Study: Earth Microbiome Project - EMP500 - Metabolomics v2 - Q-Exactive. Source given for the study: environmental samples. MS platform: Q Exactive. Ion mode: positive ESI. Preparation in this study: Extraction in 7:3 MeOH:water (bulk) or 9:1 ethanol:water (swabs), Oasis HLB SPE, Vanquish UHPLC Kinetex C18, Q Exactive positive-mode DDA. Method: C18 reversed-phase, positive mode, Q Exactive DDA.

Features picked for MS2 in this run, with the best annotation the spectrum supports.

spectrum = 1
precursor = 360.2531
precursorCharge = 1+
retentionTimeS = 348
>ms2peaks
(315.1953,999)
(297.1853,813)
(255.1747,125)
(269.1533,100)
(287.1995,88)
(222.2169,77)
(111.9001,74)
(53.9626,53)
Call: Ion formula C22H34NO3+; adduct and structure open. Confidence 0.94.
Assigned peaks: 255.1747 = C18H23O+; 287.1995 = C19H27O2+; 297.1853 = C20H25O2+; 315.1953 = C20H27O3+

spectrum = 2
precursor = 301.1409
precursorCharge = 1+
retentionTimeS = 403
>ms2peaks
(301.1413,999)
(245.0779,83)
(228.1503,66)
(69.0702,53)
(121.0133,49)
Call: Ion formula C16H22NaO4+; adduct and structure open. Confidence 0.97.
Assigned peaks: 69.0702 = C5H9+; 245.0779 = C12H14NaO4+; 301.1413 = C16H22NaO4+ precursor

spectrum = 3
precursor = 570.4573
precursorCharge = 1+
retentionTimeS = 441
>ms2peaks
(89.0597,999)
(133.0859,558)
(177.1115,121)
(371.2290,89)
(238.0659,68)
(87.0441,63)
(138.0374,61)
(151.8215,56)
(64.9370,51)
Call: C29H64NO9+; most likely C29H60O9 as [M+NH4]+. No structure assigned. Confidence 0.95.
Ranked candidates for C29H60O9 [M+NH4]+: CCCCCCCCCCCC(C)OCCOCCOCCOCCOCCOCCOCCOCCO, p=0.26; CCCCCCCCCCCCCOCCOCCOCCOCCOCCOCCOCCOCCO, p=0.14; CCCCCCCCCCC(CC)OCCOCCOCCOCCOCCOCCOCCOCCO (in silico), p=0.04; CCCCCCC(CCCCCC)OCCOCCOCCOCCOCCOCCOCCOCCO (in silico), p=0.03; none of these, p=0.53
Assigned peaks: 87.0441 = C4H7O2+; 89.0597 = C4H9O2+; 133.0859 = C6H13O3+; 177.1115 = C8H17O4+

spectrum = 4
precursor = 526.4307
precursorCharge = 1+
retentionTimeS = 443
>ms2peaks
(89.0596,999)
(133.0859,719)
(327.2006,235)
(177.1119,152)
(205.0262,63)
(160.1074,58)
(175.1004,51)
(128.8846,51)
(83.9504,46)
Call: C27H60NO8+; most likely C27H56O8 as [M+NH4]+. No structure assigned. Likely class: Organooxygen compounds. Confidence 0.97.
Ranked candidates for C27H56O8 [M+NH4]+: CCCCCCCCCCCCCOCCOCCOCCOCCOCCOCCOCCO, p=0.19; CCCCCCCCCCCC(C)OCCOCCOCCOCCOCCOCCOCCO (in silico), p=0.10; none of these, p=0.71
Assigned peaks: 327.2006 = C14H31O8+
